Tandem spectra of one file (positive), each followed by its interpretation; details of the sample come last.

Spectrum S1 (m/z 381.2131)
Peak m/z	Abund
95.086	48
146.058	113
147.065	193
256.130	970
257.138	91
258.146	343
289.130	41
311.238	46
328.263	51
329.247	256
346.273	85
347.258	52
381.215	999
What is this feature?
Unassigned. RT = 342 s

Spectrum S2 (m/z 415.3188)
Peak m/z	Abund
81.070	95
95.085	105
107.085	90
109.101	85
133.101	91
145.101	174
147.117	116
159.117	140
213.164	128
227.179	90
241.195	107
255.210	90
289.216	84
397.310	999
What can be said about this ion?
Composition C27H43O3+; not identified further. Class: Steroids and steroid derivatives. RT = 344 s.
Peaks:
  m/z 81.070 C6H9+
  m/z 95.085 C7H11+
  m/z 107.085 C8H11+
  m/z 109.101 C8H13+
  m/z 133.101 C10H13+
  m/z 145.101 C11H13+
  m/z 147.117 C11H15+
  m/z 159.117 C12H15+
  m/z 213.164 C16H21+
  m/z 227.179 C17H23+ loss of C10H20O3
  m/z 241.195 C18H25+ loss of C9H18O3
  m/z 255.210 C19H27+ loss of C8H16O3
  m/z 289.216 C19H29O2+ loss of C8H14O
  m/z 397.310 C27H41O2+ loss of H2O

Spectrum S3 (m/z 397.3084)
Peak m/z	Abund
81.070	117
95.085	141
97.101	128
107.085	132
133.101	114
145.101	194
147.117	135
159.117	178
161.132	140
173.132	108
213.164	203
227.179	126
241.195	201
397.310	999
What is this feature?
Composition C27H41O2+; not identified further. Class: Steroids and steroid derivatives. May be an in-source fragment of S2. RT = 344 s.
Peaks:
  m/z 81.070 C6H9+
  m/z 95.085 C7H11+
  m/z 97.101 C7H13+
  m/z 107.085 C8H11+
  m/z 133.101 C10H13+
  m/z 145.101 C11H13+
  m/z 147.117 C11H15+
  m/z 159.117 C12H15+
  m/z 161.132 C12H17+
  m/z 173.132 C13H17+
  m/z 213.164 C16H21+ loss of C11H20O2
  m/z 227.179 C17H23+ loss of C10H18O2
  m/z 241.195 C18H25+ loss of C9H16O2
  m/z 397.310 C27H41O2+ (precursor)

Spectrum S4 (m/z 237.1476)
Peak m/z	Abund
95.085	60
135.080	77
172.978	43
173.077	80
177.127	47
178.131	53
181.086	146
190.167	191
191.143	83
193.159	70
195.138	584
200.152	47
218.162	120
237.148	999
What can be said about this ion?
Composition C14H21O3+; not identified further. RT = 344 s.
Peaks:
  m/z 95.085 C7H11+ loss of C7H10O3
  m/z 135.080 C9H11O+ loss of C5H10O2
  m/z 177.127 C12H17O+ loss of C2H4O2
  m/z 181.086 C10H13O3+ loss of C4H8
  m/z 191.143 C13H19O+ loss of CH2O2
  m/z 193.159 C13H21O+ loss of CO2
  m/z 195.138 C12H19O2+ loss of C2H2O
  m/z 237.148 C14H21O3+ (precursor)
Chance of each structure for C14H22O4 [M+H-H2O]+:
  CCCCCc1oc(C(O)CC(=O)O)c(C)c1C (in silico) 13%
  CCCCCc1oc(CCC(=O)O)c(CO)c1C (in silico) 3%
  something else 84%

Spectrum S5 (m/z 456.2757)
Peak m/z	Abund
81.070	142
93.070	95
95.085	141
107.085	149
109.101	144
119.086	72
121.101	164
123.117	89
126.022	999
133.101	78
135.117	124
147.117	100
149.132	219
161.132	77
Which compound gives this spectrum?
Composition C24H42NO5S+; not identified further. RT = 344 s.
Peaks:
  m/z 81.070 C6H9+
  m/z 93.070 C7H9+
  m/z 95.085 C7H11+
  m/z 107.085 C8H11+
  m/z 109.101 C8H13+
  m/z 119.086 C9H11+
  m/z 121.101 C9H13+
  m/z 123.117 C9H15+
  m/z 126.022 C2H8NO3S+
  m/z 133.101 C10H13+
  m/z 135.117 C10H15+
  m/z 147.117 C11H15+
  m/z 149.132 C11H17+
  m/z 161.132 C12H17+

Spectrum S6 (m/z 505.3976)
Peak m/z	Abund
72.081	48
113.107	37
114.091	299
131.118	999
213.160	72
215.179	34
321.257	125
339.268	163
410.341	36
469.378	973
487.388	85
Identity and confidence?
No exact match. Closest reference: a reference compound, CC(CCC(=O)OC1CCNCC1)C1CCC2C3CC(O)C4CC(O)CCC4(C)C3CCC12C ([M+H]+ 476.3734), shifted by +29.0265 (+CH3N). Likely C30H52N2O4, observed as [M+H]+. The scaffold is a hypothesis. RT = 347 s.
Peaks:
  m/z 113.107 C6H13N2+
  m/z 131.118 C6H15N2O+
  m/z 213.160 C11H21N2O2+
  m/z 469.378 C30H49N2O2+ loss of 2 H2O
  m/z 487.388 C30H51N2O3+ loss of H2O

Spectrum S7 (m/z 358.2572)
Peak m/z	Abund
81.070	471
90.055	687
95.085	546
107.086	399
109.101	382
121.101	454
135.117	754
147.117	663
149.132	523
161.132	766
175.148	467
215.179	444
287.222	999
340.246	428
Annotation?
C19H36NO5+; most likely C19H35NO5 as [M+H]+. No structure assigned. RT = 348 s.
Peaks:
  m/z 81.070 C6H9+
  m/z 90.055 C3H8NO2+
  m/z 95.085 C7H11+
  m/z 107.086 C8H11+
  m/z 109.101 C8H13+
  m/z 121.101 C9H13+
  m/z 135.117 C10H15+
  m/z 147.117 C11H15+
  m/z 149.132 C11H17+
  m/z 161.132 C12H17+ loss of C7H19NO5
  m/z 175.148 C13H19+ loss of C6H17NO5
  m/z 215.179 C16H23+ loss of C3H13NO5
  m/z 287.222 C16H31O4+ loss of C3H5NO

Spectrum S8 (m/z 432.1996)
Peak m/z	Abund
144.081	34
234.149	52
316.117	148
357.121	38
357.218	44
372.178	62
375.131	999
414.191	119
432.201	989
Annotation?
Formula only (level 4): ion C23H30NO7+; adduct uncertain. RT = 348 s.
Peaks:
  m/z 234.149 C14H20NO2+ loss of C9H10O5
  m/z 316.117 C17H18NO5+ loss of C6H12O2
  m/z 375.131 C19H21NO7+•
  m/z 414.191 C23H28NO6+ loss of H2O
  m/z 432.201 C23H30NO7+ (precursor)

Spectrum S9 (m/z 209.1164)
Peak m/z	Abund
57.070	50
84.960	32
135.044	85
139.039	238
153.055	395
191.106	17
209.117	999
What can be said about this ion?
Composition C12H17O3+; not identified further. RT = 350 s.
Peaks:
  m/z 57.070 C4H9+ loss of C8H8O3
  m/z 135.044 C8H7O2+ loss of C4H10O
  m/z 139.039 C7H7O3+ loss of C5H10
  m/z 153.055 C8H9O3+ loss of C4H8
  m/z 191.106 C12H15O2+ loss of H2O
  m/z 209.117 C12H17O3+ (precursor)

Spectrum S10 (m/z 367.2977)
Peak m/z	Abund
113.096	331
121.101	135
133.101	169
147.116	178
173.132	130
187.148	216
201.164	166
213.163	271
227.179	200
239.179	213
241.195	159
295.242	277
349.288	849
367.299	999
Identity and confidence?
Composition C26H39O+; not identified further. RT = 352 s.
Peaks:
  m/z 113.096 C7H13O+
  m/z 121.101 C9H13+
  m/z 133.101 C10H13+
  m/z 147.116 C11H15+
  m/z 173.132 C13H17+ loss of C13H22O
  m/z 187.148 C14H19+ loss of C12H20O
  m/z 201.164 C15H21+ loss of C11H18O
  m/z 213.163 C16H21+ loss of C10H18O
  m/z 227.179 C17H23+ loss of C9H16O
  m/z 239.179 C18H23+ loss of C8H16O
  m/z 241.195 C18H25+ loss of C8H14O
  m/z 295.242 C22H31+ loss of C4H8O
  m/z 349.288 C26H37+ loss of H2O
  m/z 367.299 C26H39O+ (precursor)

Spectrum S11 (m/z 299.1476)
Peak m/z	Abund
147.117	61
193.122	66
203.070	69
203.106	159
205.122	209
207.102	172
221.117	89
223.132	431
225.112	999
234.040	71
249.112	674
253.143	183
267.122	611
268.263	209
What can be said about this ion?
C15H23O6+; most likely C15H22O6 as [M+H]+. No structure assigned. RT = 354 s.
Peaks:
  m/z 147.117 C11H15+ loss of C4H8O6
  m/z 193.122 C12H17O2+ loss of C3H6O4
  m/z 203.070 C12H11O3+ loss of C3H12O3
  m/z 203.106 C13H15O2+ loss of C2H8O4
  m/z 205.122 C13H17O2+ loss of C2H6O4
  m/z 207.102 C12H15O3+ loss of C3H8O3
  m/z 221.117 C13H17O3+ loss of C2H6O3
  m/z 223.132 C13H19O3+ loss of C2H4O3
  m/z 225.112 C12H17O4+ loss of C3H6O2
  m/z 249.112 C14H17O4+ loss of CH6O2
  m/z 253.143 C14H21O4+ loss of CH2O2
  m/z 267.122 C14H19O5+ loss of CH4O

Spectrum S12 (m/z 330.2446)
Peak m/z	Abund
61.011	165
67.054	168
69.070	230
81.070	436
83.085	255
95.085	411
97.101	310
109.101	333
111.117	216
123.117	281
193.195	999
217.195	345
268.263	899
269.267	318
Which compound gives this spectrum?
Formula C18H35NO2S ([M+H]+), rings plus double bonds: 2. No structure assigned. RT = 355 s.
Peaks:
  m/z 61.011 C2H5S+
  m/z 67.054 C5H7+
  m/z 69.070 C5H9+
  m/z 81.070 C6H9+
  m/z 83.085 C6H11+
  m/z 95.085 C7H11+
  m/z 97.101 C7H13+
  m/z 109.101 C8H13+
  m/z 111.117 C8H15+
  m/z 123.117 C9H15+
  m/z 193.195 C14H25+ loss of C4H11NO2S
  m/z 217.195 C16H25+ loss of C2H11NO2S
  m/z 268.263 C17H34NO+ loss of CH2OS

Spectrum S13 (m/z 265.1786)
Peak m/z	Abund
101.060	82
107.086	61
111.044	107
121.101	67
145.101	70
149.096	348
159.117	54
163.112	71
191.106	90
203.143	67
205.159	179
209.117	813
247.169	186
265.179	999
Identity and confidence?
Composition C16H25O3+; not identified further. RT = 356 s.
Peaks:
  m/z 101.060 C5H9O2+ loss of C11H16O
  m/z 107.086 C8H11+ loss of C8H14O3
  m/z 111.044 C6H7O2+ loss of C10H18O
  m/z 121.101 C9H13+ loss of C7H12O3
  m/z 145.101 C11H13+ loss of C5H12O3
  m/z 149.096 C10H13O+ loss of C6H12O2
  m/z 159.117 C12H15+ loss of C4H10O3
  m/z 163.112 C11H15O+ loss of C5H10O2
  m/z 191.106 C12H15O2+ loss of C4H10O
  m/z 203.143 C14H19O+ loss of C2H6O2
  m/z 205.159 C14H21O+ loss of C2H4O2
  m/z 209.117 C12H17O3+ loss of C4H8
  m/z 247.169 C16H23O2+ loss of H2O
  m/z 265.179 C16H25O3+ (precursor)

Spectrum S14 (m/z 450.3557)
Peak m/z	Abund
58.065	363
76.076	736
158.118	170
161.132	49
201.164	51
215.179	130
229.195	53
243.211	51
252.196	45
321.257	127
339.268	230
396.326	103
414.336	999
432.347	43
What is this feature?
Composition C27H48NO4+; not identified further. Class: Steroids and steroid derivatives. RT = 356 s.
Peaks:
  m/z 58.065 C3H8N+
  m/z 76.076 C3H10NO+
  m/z 158.118 C8H16NO2+
  m/z 161.132 C12H17+
  m/z 201.164 C15H21+
  m/z 215.179 C16H23+
  m/z 229.195 C17H25+
  m/z 243.211 C18H27+
  m/z 252.196 C15H26NO2+ loss of C12H22O2
  m/z 321.257 C24H33+ loss of C3H15NO4
  m/z 339.268 C24H35O+ loss of C3H13NO3
  m/z 396.326 C27H42NO+ loss of 3 H2O
  m/z 414.336 C27H44NO2+ loss of 2 H2O
  m/z 432.347 C27H46NO3+ loss of H2O

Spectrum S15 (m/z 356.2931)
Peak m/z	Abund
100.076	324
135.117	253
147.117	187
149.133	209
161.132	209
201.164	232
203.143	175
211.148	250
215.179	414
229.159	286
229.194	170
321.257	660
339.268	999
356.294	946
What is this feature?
Composition C24H38NO+; not identified further. Class: Steroids and steroid derivatives. RT = 357 s.
Peaks:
  m/z 100.076 C5H10NO+
  m/z 135.117 C10H15+
  m/z 147.117 C11H15+
  m/z 149.133 C11H17+
  m/z 161.132 C12H17+ loss of C12H21NO
  m/z 201.164 C15H21+ loss of C9H17NO
  m/z 203.143 C14H19O+ loss of C10H19N
  m/z 211.148 C16H19+ loss of C8H19NO
  m/z 215.179 C16H23+ loss of C8H15NO
  m/z 229.159 C16H21O+ loss of C8H17N
  m/z 229.194 C17H25+ loss of C7H13NO
  m/z 321.257 C24H33+ loss of H2O + NH3
  m/z 339.268 C24H35O+ loss of NH3
  m/z 356.294 C24H38NO+ (precursor)

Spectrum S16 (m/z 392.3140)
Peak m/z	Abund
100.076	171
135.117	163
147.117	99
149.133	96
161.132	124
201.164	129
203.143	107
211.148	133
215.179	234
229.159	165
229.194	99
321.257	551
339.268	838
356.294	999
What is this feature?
Composition C24H42NO3+; not identified further. Class: Steroids and steroid derivatives. RT = 357 s.
Peaks:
  m/z 100.076 C5H10NO+
  m/z 135.117 C10H15+
  m/z 147.117 C11H15+
  m/z 149.133 C11H17+
  m/z 161.132 C12H17+
  m/z 201.164 C15H21+ loss of C9H21NO3
  m/z 203.143 C14H19O+ loss of C10H23NO2
  m/z 211.148 C16H19+ loss of C8H23NO3
  m/z 215.179 C16H23+ loss of C8H19NO3
  m/z 321.257 C24H33+ loss of H9NO3
  m/z 339.268 C24H35O+ loss of 2 H2O + NH3
  m/z 356.294 C24H38NO+ loss of 2 H2O

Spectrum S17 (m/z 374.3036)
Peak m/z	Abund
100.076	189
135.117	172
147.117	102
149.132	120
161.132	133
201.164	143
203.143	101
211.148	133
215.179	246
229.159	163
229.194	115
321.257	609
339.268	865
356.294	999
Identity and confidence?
Level 3: related to the [M+H-H2O]+ ion of glycodeoxycholic acid, CC(CCC(=O)NCC(=O)O)C1CCC2C3CCC4CC(O)CCC4(C)C3CC(O)C12C, with -C2H2O2 (-58.0055 Da). Ion formula C24H40NO2+. Treat the relationship as a lead only. RT = 357 s.
Peaks:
  m/z 100.076 C5H10NO+
  m/z 135.117 C10H15+
  m/z 147.117 C11H15+
  m/z 149.132 C11H17+
  m/z 161.132 C12H17+
  m/z 201.164 C15H21+ loss of C9H19NO2
  m/z 203.143 C14H19O+ loss of C10H21NO
  m/z 215.179 C16H23+ loss of C8H17NO2
  m/z 229.159 C16H21O+ loss of C8H19NO
  m/z 229.194 C17H25+ loss of C7H15NO2
  m/z 321.257 C24H33+ loss of 2 H2O + NH3
  m/z 339.268 C24H35O+ loss of H2O + NH3
  m/z 356.294 C24H38NO+ loss of H2O

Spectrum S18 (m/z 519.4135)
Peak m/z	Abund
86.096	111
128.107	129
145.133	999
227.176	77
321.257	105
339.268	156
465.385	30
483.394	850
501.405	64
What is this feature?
Level 3: related to the [M+H]+ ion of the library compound, CC(CCC(=O)N1CCNCC1)C1CCC2C3C(O)CC4CC(O)CCC4(C)C3CCC12C, with +C3H6O (+58.0419 Da). That gives C31H54N2O4 ([M+H]+). The link is tentative. RT = 358 s.
Peaks:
  m/z 128.107 C7H14NO+
  m/z 145.133 C7H17N2O+
  m/z 227.176 C12H23N2O2+
  m/z 483.394 C31H51N2O2+ loss of 2 H2O
  m/z 501.405 C31H53N2O3+ loss of H2O

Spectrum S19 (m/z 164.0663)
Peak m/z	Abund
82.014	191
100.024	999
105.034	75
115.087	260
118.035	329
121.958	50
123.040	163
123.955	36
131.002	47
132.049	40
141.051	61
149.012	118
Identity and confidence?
Not annotated. RT = 360 s

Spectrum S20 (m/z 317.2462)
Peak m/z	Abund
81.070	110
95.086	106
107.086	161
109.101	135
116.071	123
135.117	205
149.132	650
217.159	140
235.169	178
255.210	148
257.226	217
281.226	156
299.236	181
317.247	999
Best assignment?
Composition C21H33O2+; not identified further. RT = 362 s.
Peaks:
  m/z 81.070 C6H9+
  m/z 95.086 C7H11+
  m/z 107.086 C8H11+
  m/z 109.101 C8H13+
  m/z 135.117 C10H15+ loss of C11H18O2
  m/z 149.132 C11H17+ loss of C10H16O2
  m/z 217.159 C15H21O+ loss of C6H12O
  m/z 235.169 C15H23O2+ loss of C6H10
  m/z 255.210 C19H27+ loss of C2H6O2
  m/z 257.226 C19H29+ loss of C2H4O2
  m/z 281.226 C21H29+ loss of 2 H2O
  m/z 299.236 C21H31O+ loss of H2O
  m/z 317.247 C21H33O2+ (precursor)
Chance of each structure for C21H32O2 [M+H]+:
  CC(=O)C1=CCC2C3CCC4CC(O)CCC4(C)C3CCC12C 23%
  CC(=O)C1CC(=O)C2C3CCC4CCCCC4(C)C3CCC12C 3%
  something else 74%

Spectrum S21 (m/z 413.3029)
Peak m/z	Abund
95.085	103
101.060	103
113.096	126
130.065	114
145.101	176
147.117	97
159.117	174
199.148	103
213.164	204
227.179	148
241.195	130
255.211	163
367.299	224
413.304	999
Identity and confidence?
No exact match. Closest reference: a known compound, CC(C=CC(=O)O)C1CCC2C3CCC4CC(O)CCC4(C)C3CC(O)C12C ([M+H-2H2O]+ 355.2632), shifted by +58.0419 (+C3H6O). That gives C27H41O3+. Treat the relationship as a lead only. RT = 362 s.
Peaks:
  m/z 95.085 C7H11+
  m/z 145.101 C11H13+
  m/z 147.117 C11H15+
  m/z 159.117 C12H15+
  m/z 199.148 C15H19+
  m/z 213.164 C16H21+
  m/z 227.179 C17H23+ loss of C10H18O3
  m/z 241.195 C18H25+ loss of C9H16O3
  m/z 255.211 C19H27+ loss of C8H14O3
  m/z 367.299 C26H39O+ loss of CH2O2
  m/z 413.304 C27H41O3+ (precursor)

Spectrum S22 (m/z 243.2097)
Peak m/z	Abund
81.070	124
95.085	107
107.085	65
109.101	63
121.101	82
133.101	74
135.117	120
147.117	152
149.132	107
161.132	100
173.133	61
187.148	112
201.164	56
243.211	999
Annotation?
Composition C18H27+; not identified further. RT = 363 s.
Peaks:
  m/z 81.070 C6H9+ loss of C12H18
  m/z 95.085 C7H11+ loss of C11H16
  m/z 107.085 C8H11+ loss of C10H16
  m/z 109.101 C8H13+ loss of C10H14
  m/z 121.101 C9H13+ loss of C9H14
  m/z 133.101 C10H13+ loss of C8H14
  m/z 135.117 C10H15+ loss of C8H12
  m/z 147.117 C11H15+ loss of C7H12
  m/z 149.132 C11H17+ loss of C7H10
  m/z 161.132 C12H17+ loss of C6H10
  m/z 173.133 C13H17+ loss of C5H10
  m/z 187.148 C14H19+ loss of C4H8
  m/z 201.164 C15H21+ loss of C3H6
  m/z 243.211 C18H27+ (precursor)

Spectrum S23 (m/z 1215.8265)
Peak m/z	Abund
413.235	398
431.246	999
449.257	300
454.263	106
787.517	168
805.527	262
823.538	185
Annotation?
No annotation. RT = 363 s

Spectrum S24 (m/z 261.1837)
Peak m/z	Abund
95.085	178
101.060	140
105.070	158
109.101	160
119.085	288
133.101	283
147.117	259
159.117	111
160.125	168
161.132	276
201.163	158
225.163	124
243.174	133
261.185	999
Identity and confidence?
Composition C17H25O2+; not identified further. RT = 364 s.
Peaks:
  m/z 95.085 C7H11+ loss of C10H14O2
  m/z 101.060 C5H9O2+ loss of C12H16
  m/z 105.070 C8H9+ loss of C9H16O2
  m/z 109.101 C8H13+ loss of C9H12O2
  m/z 119.085 C9H11+ loss of C8H14O2
  m/z 133.101 C10H13+ loss of C7H12O2
  m/z 147.117 C11H15+ loss of C6H10O2
  m/z 159.117 C12H15+ loss of C5H10O2
  m/z 160.125 C12H16+•
  m/z 161.132 C12H17+ loss of C5H8O2
  m/z 201.163 C15H21+ loss of C2H4O2
  m/z 225.163 C17H21+ loss of 2 H2O
  m/z 243.174 C17H23O+ loss of H2O
  m/z 261.185 C17H25O2+ (precursor)

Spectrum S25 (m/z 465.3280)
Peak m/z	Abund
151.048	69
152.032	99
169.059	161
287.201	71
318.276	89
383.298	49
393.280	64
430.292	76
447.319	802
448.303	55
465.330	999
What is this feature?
C24H46N2NaO5+; most likely C24H46N2O5 as [M+Na]+. No structure assigned. RT = 365 s.
Peaks:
  m/z 151.048 C5H8N2NaO2+
  m/z 152.032 C5H7NNaO3+
  m/z 169.059 C5H10N2NaO3+
  m/z 318.276 C19H37NNaO+ loss of C5H9NO4
  m/z 447.319 C24H44N2NaO4+ loss of H2O
  m/z 448.303 C24H43NNaO5+ loss of NH3
  m/z 465.330 C24H46N2NaO5+ (precursor)
Chance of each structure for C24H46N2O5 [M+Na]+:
  CCCCCCCCCCCCCCCCC(O)CC(=O)NC(CCC(N)=O)C(=O)O (in silico) 5%
  5-amino-2-(19-hydroxynonadecanoylamino)-5-oxopentanoic acid, NC(=O)CCC(NC(=O)CCCCCCCCCCCCCCCCCCO)C(=O)O 5%
  something else 90%

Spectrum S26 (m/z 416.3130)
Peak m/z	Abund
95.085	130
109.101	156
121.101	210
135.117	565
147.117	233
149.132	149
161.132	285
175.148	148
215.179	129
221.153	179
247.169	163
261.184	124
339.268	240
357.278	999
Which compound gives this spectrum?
Composition C26H42NO3+; not identified further. Class: Steroids and steroid derivatives. RT = 365 s.
Peaks:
  m/z 95.085 C7H11+
  m/z 109.101 C8H13+
  m/z 121.101 C9H13+
  m/z 135.117 C10H15+
  m/z 147.117 C11H15+
  m/z 149.132 C11H17+
  m/z 161.132 C12H17+
  m/z 175.148 C13H19+
  m/z 215.179 C16H23+
  m/z 221.153 C14H21O2+ loss of C12H21NO
  m/z 247.169 C16H23O2+ loss of C10H19NO
  m/z 261.184 C17H25O2+ loss of C9H17NO
  m/z 339.268 C24H35O+ loss of C2H7NO2
  m/z 357.278 C24H37O2+ loss of C2H5NO

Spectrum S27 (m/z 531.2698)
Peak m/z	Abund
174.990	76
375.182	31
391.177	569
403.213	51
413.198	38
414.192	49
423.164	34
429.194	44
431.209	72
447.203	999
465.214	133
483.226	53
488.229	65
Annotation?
Unknown. RT = 366 s

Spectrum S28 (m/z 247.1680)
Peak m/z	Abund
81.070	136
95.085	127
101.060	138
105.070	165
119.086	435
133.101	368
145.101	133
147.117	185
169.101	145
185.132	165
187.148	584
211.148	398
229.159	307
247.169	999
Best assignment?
Composition C16H23O2+; not identified further. RT = 367 s.
Peaks:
  m/z 81.070 C6H9+ loss of C10H14O2
  m/z 95.085 C7H11+ loss of C9H12O2
  m/z 101.060 C5H9O2+ loss of C11H14
  m/z 105.070 C8H9+ loss of C8H14O2
  m/z 119.086 C9H11+ loss of C7H12O2
  m/z 133.101 C10H13+ loss of C6H10O2
  m/z 145.101 C11H13+ loss of C5H10O2
  m/z 147.117 C11H15+ loss of C5H8O2
  m/z 169.101 C13H13+ loss of C3H10O2
  m/z 185.132 C14H17+ loss of C2H6O2
  m/z 187.148 C14H19+ loss of C2H4O2
  m/z 211.148 C16H19+ loss of 2 H2O
  m/z 229.159 C16H21O+ loss of H2O
  m/z 247.169 C16H23O2+ (precursor)

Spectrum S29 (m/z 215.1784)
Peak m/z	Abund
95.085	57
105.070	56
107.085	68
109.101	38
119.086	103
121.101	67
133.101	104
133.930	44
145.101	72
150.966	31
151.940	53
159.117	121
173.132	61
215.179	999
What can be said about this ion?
Composition C16H23+; not identified further. RT = 367 s.
Peaks:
  m/z 95.085 C7H11+ loss of C9H12
  m/z 105.070 C8H9+ loss of C8H14
  m/z 107.085 C8H11+ loss of C8H12
  m/z 109.101 C8H13+ loss of C8H10
  m/z 119.086 C9H11+ loss of C7H12
  m/z 121.101 C9H13+ loss of C7H10
  m/z 133.101 C10H13+ loss of C6H10
  m/z 145.101 C11H13+ loss of C5H10
  m/z 159.117 C12H15+ loss of C4H8
  m/z 173.132 C13H17+ loss of C3H6
  m/z 215.179 C16H23+ (precursor)

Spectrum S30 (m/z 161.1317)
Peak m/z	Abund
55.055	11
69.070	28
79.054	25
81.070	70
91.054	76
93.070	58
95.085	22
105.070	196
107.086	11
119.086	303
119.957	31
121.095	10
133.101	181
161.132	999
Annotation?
Composition C12H17+; not identified further. RT = 367 s.
Peaks:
  m/z 69.070 C5H9+ loss of C7H8
  m/z 79.054 C6H7+ loss of C6H10
  m/z 81.070 C6H9+ loss of C6H8
  m/z 91.054 C7H7+ loss of C5H10
  m/z 93.070 C7H9+ loss of C5H8
  m/z 95.085 C7H11+ loss of C5H6
  m/z 105.070 C8H9+ loss of C4H8
  m/z 119.086 C9H11+ loss of C3H6
  m/z 133.101 C10H13+ loss of C2H4
  m/z 161.132 C12H17+ (precursor)

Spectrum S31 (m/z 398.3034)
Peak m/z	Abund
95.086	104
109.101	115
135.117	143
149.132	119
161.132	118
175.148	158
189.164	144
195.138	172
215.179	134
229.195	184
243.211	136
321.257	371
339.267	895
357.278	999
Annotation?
Tentative composition C26H40NO2+. RT = 368 s.
Peaks:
  m/z 95.086 C7H11+
  m/z 109.101 C8H13+
  m/z 135.117 C10H15+
  m/z 149.132 C11H17+
  m/z 161.132 C12H17+
  m/z 175.148 C13H19+
  m/z 189.164 C14H21+
  m/z 195.138 C12H19O2+
  m/z 215.179 C16H23+ loss of C10H17NO2
  m/z 229.195 C17H25+ loss of C9H15NO2
  m/z 243.211 C18H27+ loss of C8H13NO2
  m/z 321.257 C24H33+ loss of C2H7NO2
  m/z 339.267 C24H35O+ loss of C2H5NO
  m/z 357.278 C24H37O2+ loss of C2H3N

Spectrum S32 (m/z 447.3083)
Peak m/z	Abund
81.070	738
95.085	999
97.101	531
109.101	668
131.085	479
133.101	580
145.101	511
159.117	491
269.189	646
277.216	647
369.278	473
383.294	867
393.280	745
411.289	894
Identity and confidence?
Composition C27H43O5+; not identified further. RT = 368 s.
Peaks:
  m/z 81.070 C6H9+
  m/z 95.085 C7H11+
  m/z 97.101 C7H13+
  m/z 109.101 C8H13+
  m/z 131.085 C10H11+
  m/z 133.101 C10H13+
  m/z 145.101 C11H13+
  m/z 159.117 C12H15+
  m/z 269.189 C19H25O+ loss of C8H18O4
  m/z 277.216 C18H29O2+ loss of C9H14O3
  m/z 369.278 C25H37O2+ loss of C2H6O3
  m/z 383.294 C26H39O2+ loss of CH2O2 + H2O
  m/z 393.280 C27H37O2+ loss of 3 H2O
  m/z 411.289 C27H39O3+ loss of 2 H2O

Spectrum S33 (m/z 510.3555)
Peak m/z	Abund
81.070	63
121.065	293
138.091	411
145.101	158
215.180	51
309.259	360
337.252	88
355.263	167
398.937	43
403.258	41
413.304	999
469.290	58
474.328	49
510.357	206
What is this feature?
Tentative composition C32H48NO4+. RT = 369 s.
Peaks:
  m/z 81.070 C6H9+
  m/z 121.065 C8H9O+
  m/z 138.091 C8H12NO+
  m/z 145.101 C11H13+
  m/z 309.259 C23H33+
  m/z 337.252 C24H33O+ loss of C8H15NO3
  m/z 355.263 C24H35O2+ loss of C8H13NO2
  m/z 413.304 C27H41O3+ loss of C5H7NO
  m/z 510.357 C32H48NO4+ (precursor)

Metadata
Sample origin: Panthera leo
Instrument: Q Exactive
Study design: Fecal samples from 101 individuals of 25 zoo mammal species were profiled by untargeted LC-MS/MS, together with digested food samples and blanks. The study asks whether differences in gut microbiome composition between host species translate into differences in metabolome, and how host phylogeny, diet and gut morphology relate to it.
Sample metadata: material: feces; method: LC-MS/MS, Q Exactive, DDA; extract: 50% methanol
Dataset: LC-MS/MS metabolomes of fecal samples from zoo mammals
